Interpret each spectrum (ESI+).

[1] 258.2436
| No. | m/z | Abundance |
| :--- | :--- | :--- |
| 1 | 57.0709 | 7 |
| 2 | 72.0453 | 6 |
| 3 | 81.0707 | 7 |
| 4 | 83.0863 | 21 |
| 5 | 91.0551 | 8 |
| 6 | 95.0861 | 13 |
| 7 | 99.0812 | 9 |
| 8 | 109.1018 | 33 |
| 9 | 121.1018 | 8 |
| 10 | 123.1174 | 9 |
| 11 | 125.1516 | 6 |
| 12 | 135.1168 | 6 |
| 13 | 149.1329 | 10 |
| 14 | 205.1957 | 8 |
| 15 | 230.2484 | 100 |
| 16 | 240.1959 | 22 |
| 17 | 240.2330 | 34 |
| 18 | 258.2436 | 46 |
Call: Composition C15H32NO2+; not identified further. Eluted at 1137 s.
Assigned peaks: 57.0709 C4H9+; 72.0453 C3H6NO+; 81.0707 C6H9+; 83.0863 C6H11+; 91.0551 C7H7+; 95.0861 C7H11+; 99.0812 C6H11O+; 109.1018 C8H13+; 121.1018 C9H13+; 123.1174 C9H15+; 135.1168 C10H15+; 205.1957 C15H25+; 230.2484 C14H32NO+; 240.2330 C15H30NO+; 258.2436 C15H32NO2+ (precursor)

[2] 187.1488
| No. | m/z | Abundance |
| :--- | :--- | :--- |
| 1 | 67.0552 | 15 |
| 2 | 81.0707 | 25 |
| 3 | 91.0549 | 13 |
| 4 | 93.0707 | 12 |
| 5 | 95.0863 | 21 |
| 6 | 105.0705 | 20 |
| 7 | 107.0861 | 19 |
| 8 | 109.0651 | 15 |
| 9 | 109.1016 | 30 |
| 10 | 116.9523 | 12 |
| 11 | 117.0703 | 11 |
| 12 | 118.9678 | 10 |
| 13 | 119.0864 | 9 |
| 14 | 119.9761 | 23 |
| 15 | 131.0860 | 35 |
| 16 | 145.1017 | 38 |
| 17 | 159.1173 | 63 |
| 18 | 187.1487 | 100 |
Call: Composition C14H19+; not identified further. Eluted at 1099 s.
Assigned peaks: 67.0552 C5H7+; 81.0707 C6H9+; 91.0549 C7H7+; 93.0707 C7H9+; 95.0863 C7H11+; 105.0705 C8H9+; 107.0861 C8H11+; 109.1016 C8H13+; 117.0703 C9H9+; 119.0864 C9H11+; 131.0860 C10H11+; 145.1017 C11H13+; 159.1173 C12H15+; 187.1487 C14H19+ (precursor)

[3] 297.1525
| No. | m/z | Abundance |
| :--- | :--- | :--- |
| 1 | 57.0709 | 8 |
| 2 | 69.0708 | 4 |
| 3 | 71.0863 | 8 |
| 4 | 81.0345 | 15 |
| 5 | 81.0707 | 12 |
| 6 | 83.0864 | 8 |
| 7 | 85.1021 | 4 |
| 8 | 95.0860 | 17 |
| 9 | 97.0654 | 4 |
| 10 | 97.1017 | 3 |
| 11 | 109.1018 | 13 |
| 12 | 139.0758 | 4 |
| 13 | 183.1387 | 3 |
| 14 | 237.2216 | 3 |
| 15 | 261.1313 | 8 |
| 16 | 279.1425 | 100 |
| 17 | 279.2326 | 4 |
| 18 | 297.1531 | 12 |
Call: Formula only (level 4): C16H24O3S, [M+H]+. Eluted at 1199 s.
Assigned peaks: 57.0709 C4H9+; 69.0708 C5H9+; 71.0863 C5H11+; 81.0345 C5H5O+; 81.0707 C6H9+; 83.0864 C6H11+; 95.0860 C7H11+; 97.0654 C6H9O+; 109.1018 C8H13+; 139.0758 C8H11O2+; 261.1313 C16H21OS+; 279.1425 C16H23O2S+; 297.1531 C16H25O3S+ (precursor)

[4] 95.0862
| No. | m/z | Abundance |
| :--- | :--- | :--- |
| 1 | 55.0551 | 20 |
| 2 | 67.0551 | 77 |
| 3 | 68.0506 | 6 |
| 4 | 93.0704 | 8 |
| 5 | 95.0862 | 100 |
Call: Composition C7H11+; not identified further. Eluted at 1132 s.
Assigned peaks: 55.0551 C4H7+; 67.0551 C5H7+; 95.0862 C7H11+ (precursor)

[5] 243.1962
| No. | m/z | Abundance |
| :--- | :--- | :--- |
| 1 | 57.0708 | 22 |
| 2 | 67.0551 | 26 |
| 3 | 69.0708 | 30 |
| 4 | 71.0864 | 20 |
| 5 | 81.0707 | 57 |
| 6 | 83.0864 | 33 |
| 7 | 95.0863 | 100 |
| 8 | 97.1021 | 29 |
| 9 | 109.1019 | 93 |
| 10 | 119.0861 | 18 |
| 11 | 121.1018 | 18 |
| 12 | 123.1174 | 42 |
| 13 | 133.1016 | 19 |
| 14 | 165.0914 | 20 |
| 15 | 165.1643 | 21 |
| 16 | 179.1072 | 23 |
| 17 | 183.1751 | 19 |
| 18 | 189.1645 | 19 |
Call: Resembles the [M+H]+ spectrum of Nephrosteranic acid (CCCCCCCCCCCC1OC(=O)C(C)C1C(=O)O, m/z 299.2217); the precursor differs by -C3H4O. That gives C14H26O3 ([M+H]+). The link is tentative. Eluted at 1071 s.
Assigned peaks: 57.0708 C4H9+; 67.0551 C5H7+; 69.0708 C5H9+; 71.0864 C5H11+; 81.0707 C6H9+; 83.0864 C6H11+; 95.0863 C7H11+; 97.1021 C7H13+; 109.1019 C8H13+; 119.0861 C9H11+; 121.1018 C9H13+; 123.1174 C9H15+; 133.1016 C10H13+; 189.1645 C14H21+

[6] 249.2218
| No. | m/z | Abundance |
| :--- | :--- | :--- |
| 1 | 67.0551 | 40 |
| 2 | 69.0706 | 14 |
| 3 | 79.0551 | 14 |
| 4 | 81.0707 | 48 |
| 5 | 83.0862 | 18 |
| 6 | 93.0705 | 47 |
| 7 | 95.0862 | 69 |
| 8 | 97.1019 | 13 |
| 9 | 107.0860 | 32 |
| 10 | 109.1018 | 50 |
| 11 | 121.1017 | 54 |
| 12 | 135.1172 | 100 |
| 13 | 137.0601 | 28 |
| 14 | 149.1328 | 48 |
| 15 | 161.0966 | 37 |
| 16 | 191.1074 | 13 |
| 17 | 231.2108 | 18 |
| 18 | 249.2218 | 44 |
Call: Composition C17H29O+; not identified further. Eluted at 1056 s.
Assigned peaks: 67.0551 C5H7+; 69.0706 C5H9+; 79.0551 C6H7+; 81.0707 C6H9+; 83.0862 C6H11+; 93.0705 C7H9+; 95.0862 C7H11+; 97.1019 C7H13+; 107.0860 C8H11+; 109.1018 C8H13+; 121.1017 C9H13+; 135.1172 C10H15+; 149.1328 C11H17+; 249.2218 C17H29O+ (precursor)

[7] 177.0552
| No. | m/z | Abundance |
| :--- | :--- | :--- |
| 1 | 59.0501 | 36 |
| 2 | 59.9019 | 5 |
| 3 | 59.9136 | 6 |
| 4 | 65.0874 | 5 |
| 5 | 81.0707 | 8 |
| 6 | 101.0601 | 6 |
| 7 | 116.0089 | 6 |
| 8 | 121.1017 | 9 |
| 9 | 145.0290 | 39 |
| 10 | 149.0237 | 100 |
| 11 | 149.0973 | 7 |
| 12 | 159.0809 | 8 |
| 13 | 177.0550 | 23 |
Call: Ion formula probably C10H9O3+. Eluted at 1123 s.
Assigned peaks: 145.0290 C9H5O2+; 149.0237 C8H5O3+; 177.0550 C10H9O3+ (precursor)

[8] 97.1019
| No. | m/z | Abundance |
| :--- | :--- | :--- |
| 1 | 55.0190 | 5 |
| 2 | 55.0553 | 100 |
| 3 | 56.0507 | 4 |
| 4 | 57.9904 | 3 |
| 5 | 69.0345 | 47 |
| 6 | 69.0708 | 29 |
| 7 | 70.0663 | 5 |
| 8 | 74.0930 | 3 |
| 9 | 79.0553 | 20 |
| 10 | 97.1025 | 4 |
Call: Composition C7H13+; not identified further. Eluted at 1095 s.
Assigned peaks: 55.0553 C4H7+; 69.0708 C5H9+; 97.1025 C7H13+ (precursor)

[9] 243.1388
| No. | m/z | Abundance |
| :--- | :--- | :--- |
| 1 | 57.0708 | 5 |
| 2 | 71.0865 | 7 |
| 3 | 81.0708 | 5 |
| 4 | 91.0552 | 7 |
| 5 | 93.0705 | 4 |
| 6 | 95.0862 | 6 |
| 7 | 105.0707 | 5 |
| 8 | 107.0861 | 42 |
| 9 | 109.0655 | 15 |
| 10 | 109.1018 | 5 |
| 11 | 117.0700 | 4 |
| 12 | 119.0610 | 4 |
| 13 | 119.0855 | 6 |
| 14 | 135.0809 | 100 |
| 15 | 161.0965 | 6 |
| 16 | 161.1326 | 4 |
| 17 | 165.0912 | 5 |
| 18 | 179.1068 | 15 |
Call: Ion formula probably C16H19O2+. Eluted at 1191 s.
Assigned peaks: 57.0708 C4H9+; 71.0865 C5H11+; 81.0708 C6H9+; 91.0552 C7H7+; 95.0862 C7H11+; 105.0707 C8H9+; 107.0861 C8H11+; 109.0655 C7H9O+; 109.1018 C8H13+; 119.0855 C9H11+; 135.0809 C9H11O+; 161.0965 C11H13O+; 165.0912 C10H13O2+; 179.1068 C11H15O2+

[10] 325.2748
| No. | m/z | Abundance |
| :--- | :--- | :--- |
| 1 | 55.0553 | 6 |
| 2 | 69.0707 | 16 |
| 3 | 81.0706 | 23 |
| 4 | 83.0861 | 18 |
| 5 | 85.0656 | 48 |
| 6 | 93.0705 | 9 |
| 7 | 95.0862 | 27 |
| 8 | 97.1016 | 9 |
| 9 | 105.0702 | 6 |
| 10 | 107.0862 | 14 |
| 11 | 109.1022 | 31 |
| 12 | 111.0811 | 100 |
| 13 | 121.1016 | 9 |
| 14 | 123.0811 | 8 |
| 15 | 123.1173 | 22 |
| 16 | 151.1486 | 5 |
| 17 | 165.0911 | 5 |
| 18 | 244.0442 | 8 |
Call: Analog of FA 20:3; mass difference +18.0106, +H2O. That gives C20H37O3+. The link is tentative. Eluted at 1095 s.
Assigned peaks: 55.0553 C4H7+; 69.0707 C5H9+; 81.0706 C6H9+; 83.0861 C6H11+; 85.0656 C5H9O+; 93.0705 C7H9+; 95.0862 C7H11+; 97.1016 C7H13+; 105.0702 C8H9+; 107.0862 C8H11+; 109.1022 C8H13+; 111.0811 C7H11O+; 121.1016 C9H13+; 123.0811 C8H11O+; 123.1173 C9H15+

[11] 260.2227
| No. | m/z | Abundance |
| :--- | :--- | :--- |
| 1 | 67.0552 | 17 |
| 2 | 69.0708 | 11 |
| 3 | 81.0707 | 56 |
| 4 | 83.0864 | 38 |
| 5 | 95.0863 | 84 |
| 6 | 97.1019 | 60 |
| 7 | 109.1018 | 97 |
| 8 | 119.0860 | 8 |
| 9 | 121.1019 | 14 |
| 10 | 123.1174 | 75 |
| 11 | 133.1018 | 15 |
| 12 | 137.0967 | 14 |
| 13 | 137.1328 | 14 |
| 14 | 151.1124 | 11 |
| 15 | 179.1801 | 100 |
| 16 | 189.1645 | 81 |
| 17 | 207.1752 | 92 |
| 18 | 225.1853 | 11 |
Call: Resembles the [M+NH4]+ spectrum of Nephrosteranic acid (CCCCCCCCCCCC1OC(=O)C(C)C1C(=O)O, m/z 316.2482); the precursor differs by -C3H4O. Ion C14H30NO3+, neutral C14H26O3. Treat the relationship as a lead only. Eluted at 1064 s.
Assigned peaks: 67.0552 C5H7+; 69.0708 C5H9+; 81.0707 C6H9+; 83.0864 C6H11+; 95.0863 C7H11+; 97.1019 C7H13+; 109.1018 C8H13+; 119.0860 C9H11+; 121.1019 C9H13+; 123.1174 C9H15+; 133.1018 C10H13+; 137.0967 C9H13O+; 137.1328 C10H17+; 179.1801 C13H23+; 189.1645 C14H21+; 207.1752 C14H23O+; 225.1853 C14H25O2+

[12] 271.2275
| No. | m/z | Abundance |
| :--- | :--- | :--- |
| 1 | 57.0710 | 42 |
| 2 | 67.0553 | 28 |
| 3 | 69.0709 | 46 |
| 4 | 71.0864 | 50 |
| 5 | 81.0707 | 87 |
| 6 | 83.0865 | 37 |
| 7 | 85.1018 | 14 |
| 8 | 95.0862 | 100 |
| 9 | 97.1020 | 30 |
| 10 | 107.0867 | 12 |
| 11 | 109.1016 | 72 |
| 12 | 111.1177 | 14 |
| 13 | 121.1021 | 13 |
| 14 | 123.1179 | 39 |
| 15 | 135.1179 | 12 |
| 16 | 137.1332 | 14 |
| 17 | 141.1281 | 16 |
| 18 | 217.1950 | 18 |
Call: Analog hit: 8-hydroxy-8-(3-octyloxiran-2-yl)octanoic acid | CCCCCCCCC1OC1C(O)CCCCCCC(=O)O | [M+H]+ | delta -44.0262 | -C2H4O. That gives C16H30O3 ([M+H]+). The formula is firmer than the structure. Eluted at 1158 s.
Assigned peaks: 57.0710 C4H9+; 67.0553 C5H7+; 69.0709 C5H9+; 71.0864 C5H11+; 81.0707 C6H9+; 83.0865 C6H11+; 95.0862 C7H11+; 97.1020 C7H13+; 107.0867 C8H11+; 109.1016 C8H13+; 111.1177 C8H15+; 121.1021 C9H13+; 123.1179 C9H15+; 135.1179 C10H15+; 137.1332 C10H17+; 141.1281 C9H17O+

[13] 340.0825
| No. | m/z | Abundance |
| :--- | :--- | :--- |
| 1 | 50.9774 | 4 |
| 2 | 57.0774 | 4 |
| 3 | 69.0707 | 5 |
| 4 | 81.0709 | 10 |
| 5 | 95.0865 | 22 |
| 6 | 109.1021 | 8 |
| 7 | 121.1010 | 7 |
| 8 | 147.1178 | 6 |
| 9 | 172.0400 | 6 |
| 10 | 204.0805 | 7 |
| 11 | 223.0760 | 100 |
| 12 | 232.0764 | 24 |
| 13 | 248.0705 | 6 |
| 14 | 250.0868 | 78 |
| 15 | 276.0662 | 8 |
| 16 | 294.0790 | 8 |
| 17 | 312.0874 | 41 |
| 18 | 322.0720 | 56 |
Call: Ion C18H14NO6+, likely [M+H]+ of C18H13NO6; structure open. Eluted at 1167 s.
Assigned peaks: 172.0400 C10H6NO2+; 223.0760 C15H11O2+; 232.0764 C16H10NO+; 250.0868 C16H12NO2+; 276.0662 C17H10NO3+; 312.0874 C17H14NO5+; 322.0720 C18H12NO5+
Chance of each structure for C18H13NO6 [M+H]+: 19% O=C(O)c1ccc2c(c1)C(=O)N(C(Cc1ccccc1)C(=O)O)C2=O; 10% 3,4-bis(4-hydroxyphenyl)-1H-pyrrole-2,5-dicarboxylic acid, O=C(O)c1[nH]c(C(=O)O)c(-c2ccc(O)cc2)c1-c1ccc(O)cc1; 71% other

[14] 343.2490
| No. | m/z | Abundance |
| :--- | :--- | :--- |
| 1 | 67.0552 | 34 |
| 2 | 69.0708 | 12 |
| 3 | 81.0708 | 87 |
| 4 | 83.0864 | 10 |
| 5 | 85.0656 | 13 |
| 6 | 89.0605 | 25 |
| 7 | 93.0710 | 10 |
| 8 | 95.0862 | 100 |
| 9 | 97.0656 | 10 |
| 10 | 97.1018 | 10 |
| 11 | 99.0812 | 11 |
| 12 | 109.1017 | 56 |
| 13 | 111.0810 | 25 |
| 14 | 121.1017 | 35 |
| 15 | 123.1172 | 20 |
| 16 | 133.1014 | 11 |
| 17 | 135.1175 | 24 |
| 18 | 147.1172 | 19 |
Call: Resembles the [M+H]+ spectrum of FA 18:1;O2 (m/z 315.2530); the precursor differs by +CO. That gives C19H34O5 ([M+H]+). The scaffold is a hypothesis. Eluted at 1126 s.
Assigned peaks: 67.0552 C5H7+; 69.0708 C5H9+; 81.0708 C6H9+; 83.0864 C6H11+; 85.0656 C5H9O+; 93.0710 C7H9+; 95.0862 C7H11+; 97.0656 C6H9O+; 97.1018 C7H13+; 99.0812 C6H11O+; 109.1017 C8H13+; 111.0810 C7H11O+; 121.1017 C9H13+; 123.1172 C9H15+; 135.1175 C10H15+; 147.1172 C11H15+

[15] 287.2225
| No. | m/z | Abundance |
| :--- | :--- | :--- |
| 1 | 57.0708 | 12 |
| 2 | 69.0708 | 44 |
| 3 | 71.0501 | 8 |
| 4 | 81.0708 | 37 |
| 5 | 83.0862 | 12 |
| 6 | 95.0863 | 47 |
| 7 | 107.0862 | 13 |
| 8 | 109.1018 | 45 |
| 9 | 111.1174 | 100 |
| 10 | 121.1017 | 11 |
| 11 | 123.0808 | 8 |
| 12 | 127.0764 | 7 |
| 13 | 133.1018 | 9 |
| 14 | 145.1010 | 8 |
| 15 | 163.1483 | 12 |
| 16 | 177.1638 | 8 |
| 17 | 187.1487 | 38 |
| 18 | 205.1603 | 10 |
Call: Ion C16H31O4+, likely [M+H]+ of C16H30O4; structure open. Eluted at 1127 s.
Assigned peaks: 57.0708 C4H9+; 69.0708 C5H9+; 71.0501 C4H7O+; 81.0708 C6H9+; 83.0862 C6H11+; 95.0863 C7H11+; 107.0862 C8H11+; 109.1018 C8H13+; 111.1174 C8H15+; 121.1017 C9H13+; 123.0808 C8H11O+; 127.0764 C7H11O2+; 133.1018 C10H13+; 145.1010 C11H13+; 177.1638 C13H21+; 187.1487 C14H19+; 205.1603 C14H21O+

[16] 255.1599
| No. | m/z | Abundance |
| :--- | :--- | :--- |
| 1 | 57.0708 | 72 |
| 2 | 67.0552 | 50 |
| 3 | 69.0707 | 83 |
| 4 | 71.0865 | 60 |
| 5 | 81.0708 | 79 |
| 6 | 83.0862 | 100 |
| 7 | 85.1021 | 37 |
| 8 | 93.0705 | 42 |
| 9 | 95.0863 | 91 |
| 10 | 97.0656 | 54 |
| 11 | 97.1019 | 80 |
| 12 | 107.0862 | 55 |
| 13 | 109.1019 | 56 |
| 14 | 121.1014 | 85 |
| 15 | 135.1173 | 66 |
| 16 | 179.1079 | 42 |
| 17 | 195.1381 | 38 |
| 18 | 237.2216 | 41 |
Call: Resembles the [M+H-H2O]+ spectrum of Dodecanedioic acid (O=C(O)CCCCCCCCCCC(=O)O, m/z 213.1485); the precursor differs by +C2H2O. Ion formula C14H23O4+. The scaffold is a hypothesis. Eluted at 1181 s.
Assigned peaks: 57.0708 C4H9+; 67.0552 C5H7+; 69.0707 C5H9+; 71.0865 C5H11+; 81.0708 C6H9+; 83.0862 C6H11+; 85.1021 C6H13+; 93.0705 C7H9+; 95.0863 C7H11+; 97.0656 C6H9O+; 97.1019 C7H13+; 107.0862 C8H11+; 109.1019 C8H13+; 121.1014 C9H13+; 135.1173 C10H15+

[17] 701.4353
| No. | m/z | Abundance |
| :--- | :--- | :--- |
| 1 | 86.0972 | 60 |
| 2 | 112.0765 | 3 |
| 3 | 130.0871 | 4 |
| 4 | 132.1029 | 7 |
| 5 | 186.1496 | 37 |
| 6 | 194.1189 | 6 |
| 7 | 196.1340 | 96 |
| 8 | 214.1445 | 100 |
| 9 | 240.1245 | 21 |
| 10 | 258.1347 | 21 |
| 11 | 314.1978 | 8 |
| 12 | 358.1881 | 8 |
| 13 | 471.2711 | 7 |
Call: Ion C34H61N4O11+, likely [M+NH4]+ of C34H57N3O11; structure open. Eluted at 1096 s.
Assigned peaks: 86.0972 C5H12N+; 132.1029 C6H14NO2+; 186.1496 C10H20NO2+; 194.1189 C11H16NO2+; 196.1340 C11H18NO2+; 214.1445 C11H20NO3+; 240.1245 C12H18NO4+; 258.1347 C12H20NO5+; 314.1978 C16H28NO5+; 358.1881 C17H28NO7+; 471.2711 C23H39N2O8+
Chance of each structure for C34H57N3O11 [M+NH4]+: 6% CCC(C(=O)O)C1C(=O)OC(C(C)C)C(=O)N(C)C(C(C)C)C(=O)OC(C(C)C)C(=O)N(C)C(C(C)C)C(=O)OC(C(C)C)C(=O)N1C (in silico); 4% CC(C)C1OC(=O)C(C(C)C)N(C)C(=O)C(C(C)C)OC(=O)C(C(C)CC(=O)O)N(C)C(=O)C(C(C)C)OC(=O)C(C(C)C)N(C)C1=O (in silico); 3% CCC(C(=O)O)C1OC(=O)C(C(C)C)N(C)C(=O)C(C(C)C)OC(=O)C(C(C)C)N(C)C(=O)C(C(C)C)OC(=O)C(C(C)C)N(C)C1=O (in silico); 87% other

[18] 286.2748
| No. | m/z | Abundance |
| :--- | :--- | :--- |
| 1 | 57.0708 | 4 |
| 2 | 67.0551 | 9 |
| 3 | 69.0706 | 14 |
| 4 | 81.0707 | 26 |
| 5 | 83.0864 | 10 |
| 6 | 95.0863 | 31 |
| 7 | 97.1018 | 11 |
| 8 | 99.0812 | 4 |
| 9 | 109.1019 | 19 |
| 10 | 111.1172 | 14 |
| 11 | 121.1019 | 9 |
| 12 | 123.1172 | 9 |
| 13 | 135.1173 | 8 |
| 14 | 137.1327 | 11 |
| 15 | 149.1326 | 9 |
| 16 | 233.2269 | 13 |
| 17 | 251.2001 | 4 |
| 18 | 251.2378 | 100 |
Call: Ion C17H36NO2+, likely [M+NH4]+ of C17H32O2; structure open. Eluted at 1100 s.
Assigned peaks: 67.0551 C5H7+; 69.0706 C5H9+; 81.0707 C6H9+; 83.0864 C6H11+; 95.0863 C7H11+; 97.1018 C7H13+; 109.1019 C8H13+; 111.1172 C8H15+; 121.1019 C9H13+; 123.1172 C9H15+; 135.1173 C10H15+; 137.1327 C10H17+; 149.1326 C11H17+; 233.2269 C17H29+; 251.2378 C17H31O+
Chance of each structure for C17H32O2 [M+NH4]+: 6% pentadec-14-enyl acetate, C=CCCCCCCCCCCCCCOC(C)=O; 4% 16-oxoheptadecanal, CC(=O)CCCCCCCCCCCCCCC=O; 90% other

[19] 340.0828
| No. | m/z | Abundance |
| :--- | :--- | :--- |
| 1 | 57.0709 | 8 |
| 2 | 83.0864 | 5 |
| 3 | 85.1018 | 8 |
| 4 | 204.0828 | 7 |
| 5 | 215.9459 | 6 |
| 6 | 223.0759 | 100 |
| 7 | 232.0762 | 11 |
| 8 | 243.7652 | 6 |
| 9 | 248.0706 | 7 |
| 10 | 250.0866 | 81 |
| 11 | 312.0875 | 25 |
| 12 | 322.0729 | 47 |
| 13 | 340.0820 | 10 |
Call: Ion C18H14NO6+, likely [M+H]+ of C18H13NO6; structure open. Eluted at 1199 s.
Assigned peaks: 223.0759 C15H11O2+; 232.0762 C16H10NO+; 250.0866 C16H12NO2+; 312.0875 C17H14NO5+; 322.0729 C18H12NO5+; 340.0820 C18H14NO6+ (precursor)
Chance of each structure for C18H13NO6 [M+H]+: 19% O=C(O)c1ccc2c(c1)C(=O)N(C(Cc1ccccc1)C(=O)O)C2=O; 10% 3,4-bis(4-hydroxyphenyl)-1H-pyrrole-2,5-dicarboxylic acid, O=C(O)c1[nH]c(C(=O)O)c(-c2ccc(O)cc2)c1-c1ccc(O)cc1; 71% other

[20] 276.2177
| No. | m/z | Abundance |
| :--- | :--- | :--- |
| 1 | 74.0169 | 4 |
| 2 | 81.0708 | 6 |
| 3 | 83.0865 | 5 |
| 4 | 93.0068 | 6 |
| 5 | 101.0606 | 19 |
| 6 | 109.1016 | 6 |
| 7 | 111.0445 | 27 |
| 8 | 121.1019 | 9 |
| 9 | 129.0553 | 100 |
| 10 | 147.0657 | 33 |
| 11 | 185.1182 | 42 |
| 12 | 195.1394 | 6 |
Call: Composition C14H30NO4+; not identified further. Class: Fatty Acyls. Eluted at 1171 s.
Assigned peaks: 81.0708 C6H9+; 83.0865 C6H11+; 101.0606 C5H9O2+; 109.1016 C8H13+; 111.0445 C6H7O2+; 121.1019 C9H13+; 129.0553 C6H9O3+; 147.0657 C6H11O4+; 195.1394 C12H19O2+

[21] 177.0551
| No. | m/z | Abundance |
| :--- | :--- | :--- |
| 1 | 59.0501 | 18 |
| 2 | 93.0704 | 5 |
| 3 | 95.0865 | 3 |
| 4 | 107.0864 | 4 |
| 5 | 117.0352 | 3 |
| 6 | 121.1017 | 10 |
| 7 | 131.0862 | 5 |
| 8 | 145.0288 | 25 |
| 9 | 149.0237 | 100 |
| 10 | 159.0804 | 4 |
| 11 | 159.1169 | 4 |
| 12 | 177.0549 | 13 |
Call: Composition C10H9O3+; not identified further. Eluted at 1088 s.
Assigned peaks: 93.0704 C7H9+; 145.0288 C9H5O2+; 149.0237 C8H5O3+; 177.0549 C10H9O3+ (precursor)

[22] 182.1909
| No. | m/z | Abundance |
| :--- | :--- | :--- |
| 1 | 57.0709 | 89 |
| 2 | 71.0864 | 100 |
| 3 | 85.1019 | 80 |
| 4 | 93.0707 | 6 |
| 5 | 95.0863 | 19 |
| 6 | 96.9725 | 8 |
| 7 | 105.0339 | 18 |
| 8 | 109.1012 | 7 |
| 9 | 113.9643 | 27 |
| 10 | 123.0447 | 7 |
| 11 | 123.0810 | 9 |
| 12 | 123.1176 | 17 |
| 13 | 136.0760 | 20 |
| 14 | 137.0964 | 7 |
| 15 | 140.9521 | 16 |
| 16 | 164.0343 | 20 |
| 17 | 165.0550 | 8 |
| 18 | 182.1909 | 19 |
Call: Composition C12H24N+; not identified further. Eluted at 1115 s.
Assigned peaks: 57.0709 C4H9+; 71.0864 C5H11+; 85.1019 C6H13+; 93.0707 C7H9+; 95.0863 C7H11+; 109.1012 C8H13+; 123.1176 C9H15+; 182.1909 C12H24N+ (precursor)

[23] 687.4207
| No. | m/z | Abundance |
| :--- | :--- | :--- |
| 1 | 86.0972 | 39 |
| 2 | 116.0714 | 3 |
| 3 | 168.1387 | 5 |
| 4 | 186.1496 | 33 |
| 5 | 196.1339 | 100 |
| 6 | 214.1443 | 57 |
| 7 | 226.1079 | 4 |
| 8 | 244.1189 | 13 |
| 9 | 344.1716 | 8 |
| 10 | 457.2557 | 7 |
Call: Ion C33H59N4O11+, likely [M+NH4]+ of C33H55N3O11; structure open. Eluted at 1080 s.
Assigned peaks: 86.0972 C5H12N+; 168.1387 C10H18NO+; 186.1496 C10H20NO2+; 196.1339 C11H18NO2+; 214.1443 C11H20NO3+; 244.1189 C11H18NO5+; 344.1716 C16H26NO7+; 457.2557 C22H37N2O8+
Chance of each structure for C33H55N3O11 [M+NH4]+: 20% CC(C)C1OC(=O)C(C(C)C)N(C)C(=O)C(C(C)C)OC(=O)C(C(C)C(=O)O)N(C)C(=O)C(C(C)C)OC(=O)C(C(C)C)N(C)C1=O (in silico); 3% CC(C)C1OC(=O)C(C(C)C)N(C)C(=O)C(C(C)C)OC(=O)C(C(C)C)N(C)C(=O)C(C(C)C(=O)O)OC(=O)C(C(C)C)N(C)C1=O (in silico); 77% other

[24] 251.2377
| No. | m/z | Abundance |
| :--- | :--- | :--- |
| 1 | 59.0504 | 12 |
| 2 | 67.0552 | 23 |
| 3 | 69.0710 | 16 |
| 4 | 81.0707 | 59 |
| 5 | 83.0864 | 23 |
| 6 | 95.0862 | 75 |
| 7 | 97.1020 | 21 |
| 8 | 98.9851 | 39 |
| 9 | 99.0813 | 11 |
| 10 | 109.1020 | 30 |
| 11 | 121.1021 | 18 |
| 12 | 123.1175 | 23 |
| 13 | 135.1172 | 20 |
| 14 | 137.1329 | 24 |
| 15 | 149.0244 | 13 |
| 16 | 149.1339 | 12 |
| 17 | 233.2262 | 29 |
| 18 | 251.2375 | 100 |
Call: Composition C17H31O+; not identified further. Possibly an in-source product of scan 18. Eluted at 1097 s.
Assigned peaks: 59.0504 C3H7O+; 67.0552 C5H7+; 69.0710 C5H9+; 81.0707 C6H9+; 83.0864 C6H11+; 95.0862 C7H11+; 97.1020 C7H13+; 99.0813 C6H11O+; 109.1020 C8H13+; 121.1021 C9H13+; 123.1175 C9H15+; 135.1172 C10H15+; 137.1329 C10H17+; 149.1339 C11H17+; 251.2375 C17H31O+ (precursor)

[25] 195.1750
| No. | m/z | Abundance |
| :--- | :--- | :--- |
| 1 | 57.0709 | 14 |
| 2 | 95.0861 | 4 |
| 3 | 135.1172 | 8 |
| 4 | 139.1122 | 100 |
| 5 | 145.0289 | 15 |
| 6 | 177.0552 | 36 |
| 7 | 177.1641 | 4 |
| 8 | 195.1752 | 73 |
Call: Composition C13H23O+; not identified further. Eluted at 1120 s.
Assigned peaks: 57.0709 C4H9+; 135.1172 C10H15+; 139.1122 C9H15O+; 195.1752 C13H23O+ (precursor)

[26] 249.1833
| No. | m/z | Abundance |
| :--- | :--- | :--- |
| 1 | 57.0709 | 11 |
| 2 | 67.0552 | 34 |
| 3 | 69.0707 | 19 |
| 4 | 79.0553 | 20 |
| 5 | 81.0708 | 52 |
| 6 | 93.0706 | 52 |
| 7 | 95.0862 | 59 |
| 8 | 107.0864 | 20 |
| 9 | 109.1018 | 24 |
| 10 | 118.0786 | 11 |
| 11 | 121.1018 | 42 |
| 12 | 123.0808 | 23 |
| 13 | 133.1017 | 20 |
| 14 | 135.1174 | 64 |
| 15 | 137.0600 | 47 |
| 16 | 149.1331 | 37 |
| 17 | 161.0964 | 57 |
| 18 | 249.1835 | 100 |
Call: Composition C14H26NaO2+; not identified further. Another ion of the same compound would help confirm this. Eluted at 1061 s.
Assigned peaks: 57.0709 C4H9+; 67.0552 C5H7+; 69.0707 C5H9+; 79.0553 C6H7+; 81.0708 C6H9+; 93.0706 C7H9+; 95.0862 C7H11+; 107.0864 C8H11+; 109.1018 C8H13+; 121.1018 C9H13+; 123.0808 C8H11O+; 133.1017 C10H13+; 135.1174 C10H15+; 149.1331 C11H17+; 249.1835 C14H26NaO2+ (precursor)

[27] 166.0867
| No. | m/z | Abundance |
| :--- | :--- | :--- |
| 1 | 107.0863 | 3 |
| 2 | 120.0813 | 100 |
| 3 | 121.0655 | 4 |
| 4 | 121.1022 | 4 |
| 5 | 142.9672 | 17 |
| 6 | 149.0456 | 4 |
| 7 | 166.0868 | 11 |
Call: Ion C9H12NO2+, likely [M+H]+ of C9H11NO2; structure open. Eluted at 1112 s.
Assigned peaks: 120.0813 C8H10N+; 121.0655 C8H9O+; 166.0868 C9H12NO2+ (precursor)
Chance of each structure for C9H11NO2 [M+H]+: 21% Phenylalanine, NC(Cc1ccccc1)C(=O)O; 79% other

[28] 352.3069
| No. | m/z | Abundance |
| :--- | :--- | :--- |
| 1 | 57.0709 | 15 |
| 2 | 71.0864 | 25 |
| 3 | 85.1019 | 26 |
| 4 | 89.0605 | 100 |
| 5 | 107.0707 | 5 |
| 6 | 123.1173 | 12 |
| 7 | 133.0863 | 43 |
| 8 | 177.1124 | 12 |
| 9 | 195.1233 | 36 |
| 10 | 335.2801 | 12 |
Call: Ion C18H42NO5+, likely [M+NH4]+ of C18H38O5; structure open. Eluted at 1136 s.
Assigned peaks: 57.0709 C4H9+; 71.0864 C5H11+; 85.1019 C6H13+; 107.0707 C4H11O3+; 123.1173 C9H15+; 195.1233 C8H19O5+; 335.2801 C18H39O5+
Chance of each structure for C18H38O5 [M+NH4]+: 20% 2-[2-[2-(2-decoxyethoxy)ethoxy]ethoxy]ethanol, CCCCCCCCCCOCCOCCOCCOCCO; 5% 2-[2-[2-[2-(8-methylnonoxy)ethoxy]ethoxy]ethoxy]ethanol, CC(C)CCCCCCCOCCOCCOCCOCCO; 75% other

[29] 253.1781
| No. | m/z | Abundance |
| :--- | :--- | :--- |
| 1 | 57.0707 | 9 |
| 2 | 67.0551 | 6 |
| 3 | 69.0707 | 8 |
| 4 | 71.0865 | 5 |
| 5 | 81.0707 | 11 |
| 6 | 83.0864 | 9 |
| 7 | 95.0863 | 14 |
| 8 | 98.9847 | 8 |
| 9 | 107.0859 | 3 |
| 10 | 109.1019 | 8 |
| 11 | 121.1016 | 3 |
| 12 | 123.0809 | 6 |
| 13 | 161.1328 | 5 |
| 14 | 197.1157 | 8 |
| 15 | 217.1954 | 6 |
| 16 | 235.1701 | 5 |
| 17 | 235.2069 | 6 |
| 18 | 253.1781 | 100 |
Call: Ion C13H26NaO3+, likely [M+Na]+ of C13H26O3; structure open. Another ion of the same compound would help confirm this. Eluted at 1092 s.
Assigned peaks: 57.0707 C4H9+; 67.0551 C5H7+; 69.0707 C5H9+; 71.0865 C5H11+; 81.0707 C6H9+; 83.0864 C6H11+; 95.0863 C7H11+; 107.0859 C8H11+; 109.1019 C8H13+; 121.1016 C9H13+; 123.0809 C8H11O+; 161.1328 C12H17+; 197.1157 C9H18NaO3+; 253.1781 C13H26NaO3+ (precursor)

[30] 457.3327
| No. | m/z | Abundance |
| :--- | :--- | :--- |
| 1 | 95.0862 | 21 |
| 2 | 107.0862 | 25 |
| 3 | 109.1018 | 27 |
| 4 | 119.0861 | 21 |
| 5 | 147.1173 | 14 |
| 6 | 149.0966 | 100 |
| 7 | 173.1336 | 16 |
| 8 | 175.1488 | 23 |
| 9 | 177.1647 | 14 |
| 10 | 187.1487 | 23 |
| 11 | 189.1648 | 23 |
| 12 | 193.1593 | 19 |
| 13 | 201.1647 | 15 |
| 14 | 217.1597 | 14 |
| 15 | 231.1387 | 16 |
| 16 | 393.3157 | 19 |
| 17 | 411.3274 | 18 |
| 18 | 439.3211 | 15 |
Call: Ion C29H45O4+, likely [M+H]+ of C29H44O4; structure open. Eluted at 1091 s.
Assigned peaks: 95.0862 C7H11+; 107.0862 C8H11+; 109.1018 C8H13+; 119.0861 C9H11+; 147.1173 C11H15+; 149.0966 C10H13O+; 173.1336 C13H17+; 175.1488 C13H19+; 177.1647 C13H21+; 187.1487 C14H19+; 189.1648 C14H21+; 193.1593 C13H21O+; 201.1647 C15H21+; 217.1597 C15H21O+; 231.1387 C15H19O2+; 393.3157 C28H41O+; 411.3274 C28H43O2+; 439.3211 C29H43O3+
Chance of each structure for C29H44O4 [M+H]+: 11% 30-Norhederagenin, C=C1CCC2(C(=O)O)CCC3(C)C(=CCC4C5(C)CCC(O)C(C)(CO)C5CCC43C)C2C1; 4% CC(C)=CCCC1=C2C(CC3(C)C2CC(O)C2C4(C)CCC(O)C(C)C4CCC23C)OC1=O; 85% other

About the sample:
Source given for the study: C57BL/6
Mass spectrometer: Q-Exactive
Study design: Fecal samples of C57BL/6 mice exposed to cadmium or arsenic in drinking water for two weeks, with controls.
Sample metadata: method: nanoLC Q-Exactive positive DDA
Title: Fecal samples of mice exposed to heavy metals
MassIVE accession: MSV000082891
